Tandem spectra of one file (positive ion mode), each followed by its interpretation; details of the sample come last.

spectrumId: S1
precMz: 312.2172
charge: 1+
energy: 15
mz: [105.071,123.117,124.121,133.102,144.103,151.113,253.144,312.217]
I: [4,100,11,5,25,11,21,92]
assignment: ["C8H9+","C9H15+",null,"C10H13+","C7H14NO2+","C10H15O+","C14H21O4+ loss of C3H9N","precursor"]
-> Composition C17H30NO4+; not identified further. Elutes at 356 s.
Candidates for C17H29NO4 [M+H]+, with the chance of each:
  CC(C)=CCCC(C)=CC(=O)OC(CC(=O)[O-])C[N+](C)(C)C 23%
  other 77%

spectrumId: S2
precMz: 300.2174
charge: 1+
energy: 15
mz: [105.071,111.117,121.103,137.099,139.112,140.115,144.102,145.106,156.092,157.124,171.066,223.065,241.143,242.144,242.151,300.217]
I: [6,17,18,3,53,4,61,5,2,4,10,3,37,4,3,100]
assignment: ["C8H9+","C8H15+",null,null,"C9H15O+",null,"C7H14NO2+",null,null,null,"C8H11O4+",null,"C13H21O4+ loss of C3H9N",null,null,"precursor"]
-> Composition C16H30NO4+; not identified further. Class: Fatty Acyls. Elutes at 364 s.

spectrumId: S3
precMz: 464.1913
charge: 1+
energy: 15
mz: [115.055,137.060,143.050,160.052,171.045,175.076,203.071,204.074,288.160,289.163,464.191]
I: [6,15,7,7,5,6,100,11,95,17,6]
assignment: ["C9H7+","C8H9O2+","C10H7O+",null,"C11H7O2+","C11H11O2+","C12H11O3+",null,"C17H22NO3+",null,"precursor"]
-> Likely formula C23H29NO9 ([M+H]+, ion C23H30NO9+). Class: Organooxygen compounds. Elutes at 365 s.
Candidates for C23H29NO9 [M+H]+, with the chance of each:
  COc1cc(C=CC=CC(=O)N2CCCCC2)ccc1OC1OC(C(=O)O)C(O)C(O)C1O (in silico) 21%
  COc1ccc(C=CC=CC(=O)N2CCCCC2)cc1OC1OC(C(=O)O)C(O)C(O)C1O (in silico) 3%
  other 76%

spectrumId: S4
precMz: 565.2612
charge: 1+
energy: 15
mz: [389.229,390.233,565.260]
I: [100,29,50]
assignment: ["C21H34NaO5+",null,"precursor"]
-> Likely formula C27H42O11 ([M+Na]+, ion C27H42NaO11+). Class: Steroids and steroid derivatives. Elutes at 368 s.
Candidates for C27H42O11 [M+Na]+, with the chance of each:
  Cortolone-3-glucuronide, CC12CC(OC3OC(C(=O)O)C(O)C(O)C3O)CCC1CCC1C2C(=O)CC2(C)C1CCC2(O)C(O)CO 21%
  CC12CCC(O)CC1CCC1C2C(O)CC2(C)C1CCC2(O)C(=O)COC1OC(C(=O)O)C(O)C(O)C1O 11%
  CC12CCC(OC3OC(C(=O)O)C(O)C(O)C3O)CC1CCC1C2C(O)CC2(C)C1CCC2(O)C(=O)CO 8%
  CC12CC(=O)C(OC3OC(C(=O)O)C(O)C(O)C3O)CC1CCC1C2C(O)CC2(C)C1CCC2(O)CCO 5%
  other 55%

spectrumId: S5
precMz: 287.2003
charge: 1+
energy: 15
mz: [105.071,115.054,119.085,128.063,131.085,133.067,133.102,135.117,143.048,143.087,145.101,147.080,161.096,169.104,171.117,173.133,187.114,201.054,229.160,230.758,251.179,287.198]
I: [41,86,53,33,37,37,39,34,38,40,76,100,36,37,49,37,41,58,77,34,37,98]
assignment: ["C8H9+","C9H7+","C9H11+",null,"C10H11+",null,"C10H13+","C10H15+",null,"C11H11+","C11H13+","C10H11O+","C11H13O+",null,"C13H15+","C13H17+","C13H15O+",null,"C16H21O+ loss of C3H6O",null,"C19H23+ loss of 2 H2O","precursor"]
-> Composition C19H27O2+; not identified further. Elutes at 388 s.

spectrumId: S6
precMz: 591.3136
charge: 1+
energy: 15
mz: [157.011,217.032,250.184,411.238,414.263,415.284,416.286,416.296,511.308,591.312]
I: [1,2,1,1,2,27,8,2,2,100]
assignment: ["C4H6NaO5+","C6H10NaO7+",null,null,null,null,null,null,"C29H44NaO6+ loss of CH4O4","precursor"]
-> Likely formula C30H48O10 ([M+Na]+, ion C30H48NaO10+). Class: Steroids and steroid derivatives. Elutes at 428 s.
Candidates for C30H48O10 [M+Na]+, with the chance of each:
  hyodeoxycholate 6-O-(beta-glucuronate), CC(CCC(=O)O)C1CCC2C3CC(OC4OC(C(=O)O)C(O)C(O)C4O)C4CC(O)CCC4(C)C3CCC12C 7%
  CC(CCC(=O)O)C1CCC2C3C(O)CC4CC(OC5OC(C(=O)O)C(O)C(O)C5O)CCC4(C)C3CCC12C 5%
  chenodeoxycholoyl-24-O-(beta-glucuronate), CC(CCC(=O)OC1OC(C(=O)O)C(O)C(O)C1O)C1CCC2C3C(O)CC4CC(O)CCC4(C)C3CCC12C 5%
  deoxycholic acid 3-glucuronide, CC(CCC(=O)O)C1CCC2C3CCC4CC(OC5OC(C(=O)O)C(O)C(O)C5O)CCC4(C)C3CC(O)C12C 5%
  other 78%

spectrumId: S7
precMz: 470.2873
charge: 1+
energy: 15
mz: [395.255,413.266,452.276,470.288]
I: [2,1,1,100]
assignment: ["C24H36NaO3+ loss of C2H5NO2",null,"C26H39NNaO4+ loss of H2O","precursor"]
-> Likely formula C26H41NO5 ([M+Na]+, ion C26H41NNaO5+). Class: Steroids and steroid derivatives. Elutes at 432 s.
Candidates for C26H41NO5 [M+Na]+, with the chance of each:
  CC(CCC(=O)NCC(=O)O)C1CCC2C3CCC4CC(=O)CCC4(C)C3CC(O)C12C (in silico) 14%
  other 86%

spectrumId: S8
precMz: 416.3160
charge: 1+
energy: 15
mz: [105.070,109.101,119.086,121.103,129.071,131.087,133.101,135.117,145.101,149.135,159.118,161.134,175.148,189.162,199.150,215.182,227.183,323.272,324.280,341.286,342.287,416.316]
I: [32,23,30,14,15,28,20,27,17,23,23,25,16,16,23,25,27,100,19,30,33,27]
assignment: ["C8H9+","C8H13+","C9H11+",null,"C10H9+","C10H11+","C10H13+","C10H15+","C11H13+",null,null,"C12H17+","C13H19+",null,null,null,null,"C24H35+ loss of C2H7NO3",null,"C24H37O+ loss of C2H5NO2",null,"precursor"]
-> Composition C26H42NO3+; not identified further. Class: Steroids and steroid derivatives. Elutes at 454 s.

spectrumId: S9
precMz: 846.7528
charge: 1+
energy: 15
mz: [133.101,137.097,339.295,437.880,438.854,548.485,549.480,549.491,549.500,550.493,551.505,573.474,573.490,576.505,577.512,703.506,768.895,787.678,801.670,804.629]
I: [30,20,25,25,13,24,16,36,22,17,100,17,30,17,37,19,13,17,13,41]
assignment: ["C10H13+","C9H13O+",null,null,null,"C31H66NO6+",null,"C35H65O4+",null,null,"C35H67O4+",null,"C37H65O4+",null,null,null,null,"C50H91O6+ loss of C3H9N",null,null]
-> Composition C53H100NO6+; not identified further. Class: Glycerolipids. Elutes at 692 s.

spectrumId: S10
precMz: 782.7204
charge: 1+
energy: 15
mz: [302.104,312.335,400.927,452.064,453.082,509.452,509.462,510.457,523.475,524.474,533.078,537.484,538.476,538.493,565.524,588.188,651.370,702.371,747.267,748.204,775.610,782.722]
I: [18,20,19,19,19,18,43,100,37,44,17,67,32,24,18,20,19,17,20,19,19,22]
assignment: [null,null,null,null,null,null,null,null,"C33H63O4+",null,null,"C34H65O4+",null,null,"C36H69O4+",null,null,null,null,null,null,"precursor"]
-> triacylglycerol; TG 45:0; C48H92O6; [M+NH4]+. Elutes at 714 s.

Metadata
Mass spectrometer: Waters SYNAPT G2-S
